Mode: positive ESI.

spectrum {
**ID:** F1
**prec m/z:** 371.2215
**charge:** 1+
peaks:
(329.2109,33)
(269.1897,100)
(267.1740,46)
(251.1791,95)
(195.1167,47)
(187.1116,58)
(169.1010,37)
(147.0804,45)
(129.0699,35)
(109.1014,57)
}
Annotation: The ion is C23H31O4+. Eluted at 5.8 min.

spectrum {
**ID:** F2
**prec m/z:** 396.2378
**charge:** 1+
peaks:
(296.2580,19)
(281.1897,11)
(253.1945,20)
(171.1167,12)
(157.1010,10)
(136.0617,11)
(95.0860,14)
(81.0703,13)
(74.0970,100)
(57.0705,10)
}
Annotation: Assigned ions: 296.2580 C18H34NO2+, 253.1945 C19H25+, 95.0860 C7H11+, 81.0703 C6H9+. The ion is C21H34NO6+. Eluted at 5.9 min.

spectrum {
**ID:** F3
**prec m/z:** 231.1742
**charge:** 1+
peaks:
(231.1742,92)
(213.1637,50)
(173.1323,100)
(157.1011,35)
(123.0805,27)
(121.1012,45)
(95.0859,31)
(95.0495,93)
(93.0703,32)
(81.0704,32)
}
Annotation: The ion is C16H23O+. Eluted at 5.9 min.

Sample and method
Source given for the study: environmental samples
Mass spectrometer: Q Exactive HF
Preparation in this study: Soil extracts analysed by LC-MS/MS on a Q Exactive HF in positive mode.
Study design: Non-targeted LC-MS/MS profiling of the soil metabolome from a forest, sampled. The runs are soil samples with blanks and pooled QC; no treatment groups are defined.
Setting: forest
Method: positive mode LC-MS/MS, Q Exactive HF
Material: forest soil
Title: Tuebingen Forest Soil Meta-Metabolome
